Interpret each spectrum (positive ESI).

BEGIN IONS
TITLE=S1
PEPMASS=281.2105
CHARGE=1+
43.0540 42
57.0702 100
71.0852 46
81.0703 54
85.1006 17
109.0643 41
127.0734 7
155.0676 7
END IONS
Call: Ion formula C17H29O3+; adduct and structure open. Estimated probability 0.99. It comes off at 91.3 min.
Peak formulas, by exact mass: 109.0643: C7H9O+; 85.1006: C6H13+; 81.0703: C6H9+; 71.0852: C5H11+; 57.0702: C4H9+; 43.0540: C3H7+

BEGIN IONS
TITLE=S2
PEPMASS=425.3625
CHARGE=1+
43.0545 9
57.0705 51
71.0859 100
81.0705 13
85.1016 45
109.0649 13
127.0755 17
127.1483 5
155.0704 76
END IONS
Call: C26H48O4, seen as [M+H]+. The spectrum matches DINCH, CC(C)CCCCCCOC(=O)C1CCCCC1C(=O)OCCCCCCC(C)C (MSI level 2). It comes off at 91.0 min.
Peak formulas, by exact mass: 155.0704: C8H11O3+; 127.1483: C9H19+ from *CCCCCCC(C)C; 127.0755: C7H11O2+; 109.0649: C7H9O+; 85.1016: C6H13+ from *CCCC(C)C; 81.0705: C6H9+; 71.0859: C5H11+ from *CCC(C)C; 57.0705: C4H9+ from *CC(C)C

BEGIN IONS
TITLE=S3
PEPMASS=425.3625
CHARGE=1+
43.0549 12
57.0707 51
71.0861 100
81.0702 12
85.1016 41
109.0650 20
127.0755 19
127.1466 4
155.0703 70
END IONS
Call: Level 2: DINCH | C26H48O4 | [M+H]+ | C1CCCC(C(=O)OCCCCCCC(C)C)C1C(=O)OCCCCCCC(C)C. It comes off at 91.0 min.
Peak formulas, by exact mass: 155.0703: C8H11O3+; 127.0755: C7H11O2+; 109.0650: C7H9O+; 85.1016: C6H13+ from *CCCC(C)C; 81.0702: C6H9+; 71.0861: C5H11+ from *CCC(C)C; 57.0707: C4H9+ from *CC(C)C

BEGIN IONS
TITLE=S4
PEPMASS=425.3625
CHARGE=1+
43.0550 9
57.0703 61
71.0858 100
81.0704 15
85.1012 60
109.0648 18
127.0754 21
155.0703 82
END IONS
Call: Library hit: DINCH; C26H48O4; [M+H]+; CC(C)CCCCCCOC(=O)C1CCCCC1C(=O)OCCCCCCC(C)C. It comes off at 91.5 min.
Peak formulas, by exact mass: 155.0703: C8H11O3+; 127.0754: C7H11O2+; 109.0648: C7H9O+; 85.1012: C6H13+ from *CCCC(C)C; 81.0704: C6H9+; 71.0858: C5H11+ from *CCC(C)C; 57.0703: C4H9+ from *CC(C)C

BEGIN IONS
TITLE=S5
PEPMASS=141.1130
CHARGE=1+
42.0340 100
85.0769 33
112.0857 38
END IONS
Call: C6H13N4+; most likely C6H12N4 as [M+H]+. No structure assigned. Estimated probability 0.98. It comes off at 91.2 min.
Structure candidates for C6H12N4 [M+H]+, most likely first: Methenamine, C1N2CN3CN1CN(C2)C3: 0.30; 1,3,5,7-tetrazatricyclo[5.1.1.13,5]decane, C1N2CN1CN1CN(C1)C2: 0.23; 1,2,5,7-tetrazatricyclo[3.3.1.13,7]decane, C1C2CN3CN1CN(C3)N2: 0.03; 1,3,5-triazatricyclo[3.3.1.03,7]nonan-7-amine, NC12CN3CN(CN1C3)C2: 0.03; other: 0.41
Peak formulas, by exact mass: 85.0769: C4H9N2+ loss of C2H4N2; 42.0340: C2H4N+ loss of C4H9N3

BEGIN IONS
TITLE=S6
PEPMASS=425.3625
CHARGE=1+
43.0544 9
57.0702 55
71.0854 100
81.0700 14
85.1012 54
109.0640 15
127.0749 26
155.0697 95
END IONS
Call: DINCH, C26H48O4, [M+H]+, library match (level 2). SMILES CC(C)CCCCCCOC(=O)C1CCCCC1C(=O)OCCCCCCC(C)C A positional isomer or stereoisomer could give the same spectrum. It comes off at 91.5 min.
Peak formulas, by exact mass: 155.0697: C8H11O3+; 127.0749: C7H11O2+; 109.0640: C7H9O+; 85.1012: C6H13+ from *CCCC(C)C; 81.0700: C6H9+; 71.0854: C5H11+ from *CCC(C)C; 57.0702: C4H9+ from *CC(C)C

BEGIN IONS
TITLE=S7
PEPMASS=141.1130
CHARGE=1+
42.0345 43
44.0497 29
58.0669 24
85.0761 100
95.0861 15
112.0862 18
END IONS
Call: Neutral formula C6H12N4 ([M+H]+); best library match Methenamine, SMILES C1N2CN3CN1CN(C2)C3. (Triazinanes). It comes off at 90.6 min.
Peak formulas, by exact mass: 112.0862: C5H10N3+ loss of CH3N; 85.0761: C4H9N2+ loss of C2H4N2; 44.0497: C2H6N+ loss of C4H7N3; 42.0345: C2H4N+ loss of C4H9N3

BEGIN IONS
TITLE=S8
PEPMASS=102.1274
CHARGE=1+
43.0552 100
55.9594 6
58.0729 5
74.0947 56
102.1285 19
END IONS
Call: Ion formula C6H16N+; adduct and structure open. Likely class: Organonitrogen compounds. Estimated probability 0.99. It comes off at 91.3 min.
Peak formulas, by exact mass: 102.1285: precursor; 43.0552: C3H7+ loss of C3H9N

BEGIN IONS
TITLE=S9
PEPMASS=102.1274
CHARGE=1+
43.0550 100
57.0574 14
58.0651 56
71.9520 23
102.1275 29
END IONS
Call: Ion formula C6H16N+; adduct and structure open. Likely class: Organonitrogen compounds. Estimated probability 1.00. It comes off at 91.2 min.
Peak formulas, by exact mass: 102.1275: precursor; 58.0651: C3H8N+ loss of C3H8; 43.0550: C3H7+ loss of C3H9N

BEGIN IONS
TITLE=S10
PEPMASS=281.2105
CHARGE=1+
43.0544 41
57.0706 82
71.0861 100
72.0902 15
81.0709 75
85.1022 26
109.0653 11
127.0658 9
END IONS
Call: Ion formula C17H29O3+; adduct and structure open. Estimated probability 0.99. It comes off at 90.3 min.
Peak formulas, by exact mass: 109.0653: C7H9O+; 85.1022: C6H13+; 81.0709: C6H9+; 71.0861: C5H11+; 57.0706: C4H9+; 43.0544: C3H7+

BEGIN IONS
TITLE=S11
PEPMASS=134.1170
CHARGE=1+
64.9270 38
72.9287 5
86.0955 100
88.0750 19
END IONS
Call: Ion formula C6H16NO2+; adduct and structure open. Likely class: Organonitrogen compounds. Estimated probability 1.00. It comes off at 90.4 min.
Peak formulas, by exact mass: 88.0750: C4H10NO+ loss of C2H6O; 86.0955: C5H12N+ loss of CH4O2

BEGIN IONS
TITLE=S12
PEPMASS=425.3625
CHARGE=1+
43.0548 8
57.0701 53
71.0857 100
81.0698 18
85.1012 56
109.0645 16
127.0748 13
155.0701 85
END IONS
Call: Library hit: DINCH; C26H48O4; [M+H]+; CC(C)CCCCCCOC(=O)C1CCCCC1C(=O)OCCCCCCC(C)C. It comes off at 90.4 min.
Peak formulas, by exact mass: 155.0701: C8H11O3+; 127.0748: C7H11O2+; 109.0645: C7H9O+; 85.1012: C6H13+ from *CCCC(C)C; 81.0698: C6H9+; 71.0857: C5H11+ from *CCC(C)C; 57.0701: C4H9+ from *CC(C)C

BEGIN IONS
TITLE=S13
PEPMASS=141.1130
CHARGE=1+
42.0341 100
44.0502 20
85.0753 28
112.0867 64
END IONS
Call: Best structure, with high confidence: Methenamine, C1N2CN3CN1CN(C2)C3 (C6H12N4, [M+H]+). Likely class: Diazinanes. Estimated probability 0.91. It comes off at 91.2 min.
Structure candidates for C6H12N4 [M+H]+, most likely first: Methenamine, C1N2CN3CN1CN(C2)C3: 0.91; other: 0.09
Peak formulas, by exact mass: 112.0867: C5H10N3+ loss of CH3N; 85.0753: C4H9N2+ loss of C2H4N2; 44.0502: C2H6N+ loss of C4H7N3; 42.0341: C2H4N+ loss of C4H9N3

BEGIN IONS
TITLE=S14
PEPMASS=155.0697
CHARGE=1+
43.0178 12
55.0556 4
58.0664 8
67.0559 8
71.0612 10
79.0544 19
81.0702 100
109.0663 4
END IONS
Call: Ion formula C8H11O3+; adduct and structure open. Estimated probability 1.00. It comes off at 91.0 min.
Peak formulas, by exact mass: 81.0702: C6H9+ loss of C2H2O3; 79.0544: C6H7+ loss of C2H4O3; 43.0178: C2H3O+

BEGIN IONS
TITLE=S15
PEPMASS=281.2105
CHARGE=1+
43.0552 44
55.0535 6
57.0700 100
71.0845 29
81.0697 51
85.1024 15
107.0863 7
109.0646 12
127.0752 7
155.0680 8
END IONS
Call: Ion formula C17H29O3+; adduct and structure open. Estimated probability 0.99. It comes off at 91.4 min.
Peak formulas, by exact mass: 127.0752: C7H11O2+; 109.0646: C7H9O+; 107.0863: C8H11+; 81.0697: C6H9+; 71.0845: C5H11+; 57.0700: C4H9+; 55.0535: C4H7+; 43.0552: C3H7+

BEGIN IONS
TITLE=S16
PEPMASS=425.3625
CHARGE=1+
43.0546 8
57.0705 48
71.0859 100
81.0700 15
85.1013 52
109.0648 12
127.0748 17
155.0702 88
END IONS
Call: [M+H]+, C26H48O4, CC(C)CCCCCCOC(=O)C1CCCCC1C(=O)OCCCCCCC(C)C, DINCH [level 2]. It comes off at 90.4 min.
Peak formulas, by exact mass: 155.0702: C8H11O3+; 127.0748: C7H11O2+; 109.0648: C7H9O+; 85.1013: C6H13+ from *CCCC(C)C; 81.0700: C6H9+; 71.0859: C5H11+ from *CCC(C)C; 57.0705: C4H9+ from *CC(C)C

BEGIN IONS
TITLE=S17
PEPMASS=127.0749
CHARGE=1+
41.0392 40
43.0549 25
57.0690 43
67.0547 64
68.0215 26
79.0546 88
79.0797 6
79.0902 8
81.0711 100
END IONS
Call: Ion formula C7H11O2+; adduct and structure open. Estimated probability 1.00. It comes off at 90.3 min.
Peak formulas, by exact mass: 81.0711: C6H9+ loss of CH2O2; 79.0546: C6H7+ loss of CH4O2; 67.0547: C5H7+ loss of C2H4O2; 57.0690: C4H9+ loss of C3H2O2; 43.0549: C3H7+ loss of C4H4O2; 41.0392: C3H5+ loss of C4H6O2

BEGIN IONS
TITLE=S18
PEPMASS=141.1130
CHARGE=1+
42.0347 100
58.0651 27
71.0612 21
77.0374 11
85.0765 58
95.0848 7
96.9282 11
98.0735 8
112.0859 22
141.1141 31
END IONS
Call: Level 2: Methenamine | C6H12N4 | [M+H]+ | C1N2CN3CN1CN(C2)C3. Class: Triazinanes. It comes off at 90.6 min.
Peak formulas, by exact mass: 141.1141: precursor; 112.0859: C5H10N3+ loss of CH3N; 85.0765: C4H9N2+ loss of C2H4N2; 71.0612: C3H7N2+ loss of C3H6N2; 58.0651: C3H8N+ loss of C3H5N3; 42.0347: C2H4N+ loss of C4H9N3

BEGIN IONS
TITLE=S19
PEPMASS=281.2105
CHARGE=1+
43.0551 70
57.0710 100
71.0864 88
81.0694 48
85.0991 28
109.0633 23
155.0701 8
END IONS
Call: Ion formula C17H29O3+; adduct and structure open. Estimated probability 0.99. It comes off at 90.8 min.
Peak formulas, by exact mass: 155.0701: C8H11O3+; 81.0694: C6H9+; 71.0864: C5H11+; 57.0710: C4H9+; 43.0551: C3H7+

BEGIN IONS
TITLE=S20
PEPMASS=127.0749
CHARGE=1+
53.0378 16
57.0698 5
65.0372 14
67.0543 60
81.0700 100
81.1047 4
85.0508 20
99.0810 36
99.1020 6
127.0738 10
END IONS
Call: C7H11O2+; most likely C7H10O2 as [M+H]+. No structure assigned. Estimated probability 0.86. It comes off at 90.3 min.
Peak formulas, by exact mass: 99.0810: C6H11O+ loss of CO; 81.0700: C6H9+ loss of CH2O2; 67.0543: C5H7+ loss of C2H4O2; 57.0698: C4H9+ loss of C3H2O2; 53.0378: C4H5+ loss of C3H6O2

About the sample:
Organism or sample type: Homo sapiens
MS platform: 6545 Q-TOF LC/MS
This injection: blank or medium control
Study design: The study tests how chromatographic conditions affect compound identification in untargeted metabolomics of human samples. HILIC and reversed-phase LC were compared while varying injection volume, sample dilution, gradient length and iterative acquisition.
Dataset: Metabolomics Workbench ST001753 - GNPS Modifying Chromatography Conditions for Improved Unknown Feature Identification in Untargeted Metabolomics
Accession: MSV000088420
